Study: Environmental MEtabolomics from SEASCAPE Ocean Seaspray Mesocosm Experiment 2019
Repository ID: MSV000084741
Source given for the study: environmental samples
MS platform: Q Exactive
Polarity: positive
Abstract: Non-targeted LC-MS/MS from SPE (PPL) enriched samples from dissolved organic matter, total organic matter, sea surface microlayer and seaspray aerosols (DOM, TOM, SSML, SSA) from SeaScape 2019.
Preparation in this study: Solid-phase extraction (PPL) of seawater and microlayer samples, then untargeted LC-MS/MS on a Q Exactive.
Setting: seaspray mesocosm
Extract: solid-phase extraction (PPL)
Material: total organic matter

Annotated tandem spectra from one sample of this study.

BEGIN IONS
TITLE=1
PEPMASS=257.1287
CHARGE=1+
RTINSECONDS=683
257.1295 76 precursor
242.1056 44 C14H14N2O2+•
241.0984 4
240.1024 6 C15H14NO2+
239.1186 4 C15H15N2O+
229.1340 100 C14H17N2O+
229.0990 35
228.0894 33 C13H12N2O2+•
227.0821 3
224.0945 2
215.1071 1
214.1271 4
214.1072 5
213.1016 2
213.0663 5 C12H9N2O2+
212.1073 23 C14H14NO+
211.1500 1
211.0886 2
201.1393 8 C13H17N2+
201.1038 4
200.0945 7
199.1006 1
197.1321 1
197.0832 4
187.0877 4
186.1281 1
186.1153 1
184.1124 7 C13H14N+
184.0761 1
183.1177 1
169.1014 1
160.1338 2
160.0762 1
136.0766 1
122.0604 3
120.0445 2
END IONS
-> Ion formula C15H17N2O2+; adduct and structure open.

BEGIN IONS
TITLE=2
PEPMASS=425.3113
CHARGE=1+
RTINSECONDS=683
189.0924 3
175.1337 3 C9H19O3+
149.0967 3
145.1015 4
121.0646 3
117.0910 42 C6H13O2+
115.0763 4
107.0858 3
99.0810 4 C6H11O+
59.0490 100 C3H7O+
57.0334 4 C3H5O+
END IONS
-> PPG (7), C21H44O8, [M+H]+, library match (level 2). SMILES C(C)(O)COC(C)COC(C)COC(C)COC(C)COC(C)COC(C)CO. Class: Organic oxygen compounds / Organooxygen compounds.

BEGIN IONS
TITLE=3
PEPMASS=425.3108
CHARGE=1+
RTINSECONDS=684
117.0908 38 C6H13O2+
115.0755 5 C6H11O2+
101.0959 3
99.0802 3 C6H11O+
81.0697 3
59.0489 100 C3H7O+
57.0332 4 C3H5O+
END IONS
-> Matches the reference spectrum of PPG (7). Formula C21H44O8, ion [M+H]+, structure CC(O)COC(C)COC(C)COC(C)COC(C)COC(C)COC(C)CO. Class: Organooxygen compounds.

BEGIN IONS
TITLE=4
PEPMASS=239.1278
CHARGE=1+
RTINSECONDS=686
239.1278 38 precursor
221.1163 15 C13H17O3+
221.0965 2
211.1484 3
211.1113 4
211.0869 3
207.1014 8 C12H15O3+
203.1067 3
197.1172 100 C11H17O3+
196.0879 2
193.1222 12 C12H17O2+
193.1012 3
183.1168 2
183.0804 2
181.0859 19 C10H13O3+
179.1065 35 C11H15O2+
175.1115 2
165.0901 3
165.0541 4
161.0958 4 C11H13O+
155.0847 2
153.0909 16 C9H13O2+
151.1118 14 C10H15O+
151.0742 2
141.0909 3
139.0752 9 C8H11O2+
137.0584 2
135.0803 3
125.0948 3
119.0844 2
111.0805 3
109.1010 10 C8H13+
109.0632 2
107.0840 2
85.0271 3
83.0477 13
END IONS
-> C13H19O4+; most likely C13H18O4 as [M+H]+. No structure assigned.

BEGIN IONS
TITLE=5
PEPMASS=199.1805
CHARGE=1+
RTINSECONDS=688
199.1806 97 precursor
193.0647 2
187.0545 2
171.1169 2
171.0804 2
157.1010 1
143.0854 2
117.1022 6 C5H13N2O+
116.0704 1
100.0755 55 C5H10NO+
84.0439 2
83.0854 6 C6H11+
74.0962 100 C4H12N+
72.0442 4 C3H6NO+
END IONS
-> C11H23N2O+; most likely C11H22N2O as [M+H]+. No structure assigned. Class: Organic carbonic acids and derivatives.
Chance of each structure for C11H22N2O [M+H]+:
- 3-cyclohexyl-1,1-diethylurea, CCN(CC)C(=O)NC1CCCCC1 (0.20)
- none of these (0.80)

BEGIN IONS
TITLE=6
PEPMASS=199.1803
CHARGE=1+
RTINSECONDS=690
199.1805 90 precursor
193.0647 2
171.1174 1
171.0808 1
157.1014 1
143.0856 1
117.1021 6 C5H13N2O+
116.0707 2
100.0755 55 C5H10NO+
84.0441 1
83.0853 6 C6H11+
75.0995 1
74.0962 100 C4H12N+
72.0442 3
END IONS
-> C11H23N2O+; most likely C11H22N2O as [M+H]+. No structure assigned. Class: Organic carbonic acids and derivatives.
Chance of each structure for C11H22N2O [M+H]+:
- 3-cyclohexyl-1,1-diethylurea, CCN(CC)C(=O)NC1CCCCC1 (0.20)
- none of these (0.80)

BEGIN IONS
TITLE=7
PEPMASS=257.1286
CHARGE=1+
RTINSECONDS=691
257.1295 74 precursor
242.1053 48 C14H14N2O2+•
241.0972 4 C14H13N2O2+
240.1026 6 C15H14NO2+
239.1428 1
239.1202 5
229.1337 100 C14H17N2O+
229.0988 34
228.0892 34 C13H12N2O2+•
227.0822 4
224.0950 1
214.1236 3
214.1078 6
213.1008 1
213.0658 5 C12H9N2O2+
212.1073 21 C14H14NO+
211.1271 1
211.0876 2
201.1390 9 C13H17N2+
201.1029 4 C12H13N2O+
200.0944 8
199.1005 1
197.1322 1
197.0835 5
187.0872 4
186.1284 1
186.1153 1
184.1121 7 C13H14N+
184.0767 1
172.0762 1
169.0882 1
160.0763 1
136.0758 2
122.0602 3
120.0443 2
92.0492 1
END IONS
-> Ion formula C15H17N2O2+; adduct and structure open.

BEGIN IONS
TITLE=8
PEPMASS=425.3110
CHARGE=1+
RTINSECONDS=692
300.1247 4
175.1324 3 C9H19O3+
117.0909 38 C6H13O2+
115.0753 5 C6H11O2+
59.0490 100 C3H7O+
57.0332 5 C3H5O+
END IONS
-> Neutral formula C21H44O8 ([M+H]+); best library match PPG (7), SMILES C(OC(C)COC(C)COC(C)COC(C)COC(C)COC(C)CO)C(C)O.

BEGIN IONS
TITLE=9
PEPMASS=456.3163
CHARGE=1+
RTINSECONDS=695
456.3151 7 precursor
131.0703 100 C6H11O3+
117.0911 8 C6H13O2+
117.0541 7 C5H9O3+
107.0850 4
103.0750 14 C5H11O2+
59.0490 34 C3H7O+
END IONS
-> C21H46NO9+; most likely C21H42O9 as [M+NH4]+. No structure assigned. Class: Organooxygen compounds.
Chance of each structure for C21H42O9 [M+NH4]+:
- CC(O)COC(C)COC(C)COC(C)COC(C)COC(C)COC(C)C(=O)O (in silico) (0.15)
- CC(O)COC(C)COC(C)COC(C)COC(C)COC(C)COCCC(=O)O (0.05)
- none of these (0.80)

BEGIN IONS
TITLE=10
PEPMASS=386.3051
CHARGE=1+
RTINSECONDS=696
386.3052 27 precursor
358.3106 4 C24H40NO+
354.9925 12
287.2388 4
269.2262 16 C20H29+
213.1640 6 C16H21+
199.1481 7 C15H19+
187.1474 5 C14H19+
185.1328 8 C14H17+
173.1324 9 C13H17+
171.1168 6 C13H15+
159.1168 9 C12H15+
157.1014 6 C12H13+
150.0266 7
149.0232 15
147.1166 6 C11H15+
145.1011 11 C11H13+
143.0855 6 C11H11+
133.1012 11 C10H13+
131.0854 16 C10H11+
129.0694 4 C10H9+
121.1010 6 C9H13+
119.0854 11 C9H11+
118.0861 12 C5H12NO2+
117.0697 9 C9H9+
116.0704 6 C5H10NO2+
107.0853 7 C8H11+
105.0696 12 C8H9+
95.0853 9 C7H11+
93.0696 9 C7H9+
91.0541 10 C7H7+
81.0696 12 C6H9+
79.0540 8 C6H7+
72.0805 100 C4H10N+
70.0649 6 C4H8N+
67.0539 4 C5H7+
END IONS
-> Ion formula C25H40NO2+; adduct and structure open.

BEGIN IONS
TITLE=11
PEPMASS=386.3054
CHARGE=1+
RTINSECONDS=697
386.3056 32 precursor
358.3116 5
354.9943 16
287.2361 4 C20H31O+
269.2263 14 C20H29+
213.1636 6 C16H21+
199.1480 7 C15H19+
187.1480 6 C14H19+
185.1327 7 C14H17+
173.1328 8 C13H17+
171.1165 6 C13H15+
161.1327 4 C12H17+
159.1170 12 C12H15+
157.1010 6 C12H13+
149.0234 5
147.1169 6 C11H15+
145.1012 12 C11H13+
143.0855 5 C11H11+
135.1169 4 C10H15+
133.1013 10 C10H13+
131.0855 17 C10H11+
129.0696 5 C10H9+
121.1012 7 C9H13+
119.0853 8 C9H11+
118.0863 11 C5H12NO2+
117.0698 10 C9H9+
116.0706 5 C5H10NO2+
107.0853 7 C8H11+
105.0698 12 C8H9+
95.0855 9 C7H11+
93.0697 11 C7H9+
91.0541 9 C7H7+
81.0697 10 C6H9+
79.0539 6 C6H7+
72.0806 100 C4H10N+
70.0649 5 C4H8N+
END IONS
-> Ion formula C25H40NO2+; adduct and structure open.

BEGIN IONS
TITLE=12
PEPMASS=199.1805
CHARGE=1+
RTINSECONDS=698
199.1806 90 precursor
117.1023 5 C5H13N2O+
100.0756 52 C5H10NO+
83.0854 6 C6H11+
74.0963 100 C4H12N+
72.0443 3
END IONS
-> C11H23N2O+; most likely C11H22N2O as [M+H]+. No structure assigned. Class: Organic carbonic acids and derivatives.
Chance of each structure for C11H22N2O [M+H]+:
- 3-cyclohexyl-1,1-diethylurea, CCN(CC)C(=O)NC1CCCCC1 (0.20)
- none of these (0.80)

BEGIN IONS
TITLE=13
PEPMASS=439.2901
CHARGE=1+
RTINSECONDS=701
323.1416 5
303.0751 4
131.0703 100 C6H11O3+
117.0909 8 C6H13O2+
103.0753 21 C5H11O2+
85.0647 3
59.0490 71 C3H7O+
END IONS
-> C21H43O9+; most likely C21H42O9 as [M+H]+. No structure assigned. Class: Organooxygen compounds.
Chance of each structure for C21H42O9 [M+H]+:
- CC(O)COC(C)COC(C)COC(C)COC(C)COC(C)COC(C)C(=O)O (in silico) (0.17)
- CC(O)COC(C)COC(C)COC(C)COC(C)COC(C)COCCC(=O)O (0.08)
- none of these (0.75)

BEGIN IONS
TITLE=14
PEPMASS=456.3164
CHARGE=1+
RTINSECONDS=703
456.3119 6 precursor
131.0703 100 C6H11O3+
125.0966 3
117.0908 5 C6H13O2+
103.0751 14 C5H11O2+
59.0490 45 C3H7O+
END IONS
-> C21H46NO9+; most likely C21H42O9 as [M+NH4]+. No structure assigned. Class: Organooxygen compounds.
Chance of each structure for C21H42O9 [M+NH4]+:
- CC(O)COC(C)COC(C)COC(C)COC(C)COC(C)COC(C)C(=O)O (in silico) (0.15)
- CC(O)COC(C)COC(C)COC(C)COC(C)COC(C)COCCC(=O)O (0.05)
- none of these (0.80)

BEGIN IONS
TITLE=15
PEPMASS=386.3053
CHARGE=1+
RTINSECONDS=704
386.3055 32 precursor
358.3114 4
287.2366 4
269.2266 15 C20H29+
213.1637 5 C16H21+
199.1483 6 C15H19+
187.1481 7 C14H19+
185.1325 7 C14H17+
173.1326 9 C13H17+
171.1170 7 C13H15+
159.1170 10 C12H15+
157.1015 5 C12H13+
147.1171 5 C11H15+
145.1012 12 C11H13+
143.0856 5 C11H11+
135.1170 5 C10H15+
133.1013 11 C10H13+
131.0856 15 C10H11+
129.0697 4 C10H9+
121.1012 6 C9H13+
119.0852 8 C9H11+
118.0862 12 C5H12NO2+
117.0697 10 C9H9+
116.0706 4 C5H10NO2+
109.1011 4 C8H13+
107.0854 8 C8H11+
105.0698 13 C8H9+
95.0854 9 C7H11+
93.0698 9 C7H9+
91.0541 10 C7H7+
81.0697 9 C6H9+
79.0541 7 C6H7+
73.0840 6
72.0806 100
70.0650 6
67.0541 5
END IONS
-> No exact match. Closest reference: FA 22:5 amide of valine ([M+H]+ 430.3316), shifted by -44.0262 (-C2H4O). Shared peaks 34, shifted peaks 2. Ion C25H40NO2+, neutral C25H39NO2. The link is tentative.

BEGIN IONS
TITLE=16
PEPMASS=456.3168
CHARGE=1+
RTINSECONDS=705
456.3200 5 precursor
131.0704 100 C6H11O3+
125.0965 4
117.0914 6 C6H13O2+
103.0751 17 C5H11O2+
59.0490 38 C3H7O+
END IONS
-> C21H46NO9+; most likely C21H42O9 as [M+NH4]+. No structure assigned. Class: Organooxygen compounds.
Chance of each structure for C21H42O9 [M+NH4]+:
- CC(O)COC(C)COC(C)COC(C)COC(C)COC(C)COC(C)C(=O)O (in silico) (0.15)
- CC(O)COC(C)COC(C)COC(C)COC(C)COC(C)COCCC(=O)O (0.05)
- none of these (0.80)

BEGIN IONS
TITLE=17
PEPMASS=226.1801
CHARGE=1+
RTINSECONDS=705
226.1804 100 precursor
208.1698 61 C13H22NO+
207.9891 3
198.1854 4 C12H24NO+
180.1749 16 C12H22N+
179.9939 4
165.1278 2
163.1482 1
141.0003 1
138.0915 3 C8H12NO+
137.1322 1
124.1118 1
110.0964 2
107.0852 1
97.1009 1
95.0852 1
83.0856 1
81.0698 1
END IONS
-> Ion formula C13H24NO2+; adduct and structure open.

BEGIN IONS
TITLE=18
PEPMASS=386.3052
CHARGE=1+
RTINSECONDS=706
386.3058 32 precursor
358.3108 5 C24H40NO+
287.2376 4 C20H31O+
269.2266 15 C20H29+
213.1636 6 C16H21+
199.1482 7 C15H19+
187.1482 8 C14H19+
185.1326 8 C14H17+
173.1326 10 C13H17+
171.1170 8 C13H15+
159.1171 10 C12H15+
157.1015 6 C12H13+
147.1171 5 C11H15+
145.1013 13 C11H13+
143.0855 5 C11H11+
135.1170 4
133.1013 11 C10H13+
131.0856 14 C10H11+
121.1012 6 C9H13+
119.0854 8 C9H11+
118.0862 11 C5H12NO2+
117.0698 11 C9H9+
116.0704 5 C5H10NO2+
109.1010 4 C8H13+
107.0855 7 C8H11+
105.0698 12 C8H9+
95.0854 9 C7H11+
93.0698 9 C7H9+
91.0541 9 C7H7+
81.0697 10 C6H9+
79.0541 5 C6H7+
73.0839 5
72.0806 100 C4H10N+
70.0650 6 C4H8N+
67.0541 5 C5H7+
55.0541 4 C4H7+
END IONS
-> Ion formula C25H40NO2+; adduct and structure open.
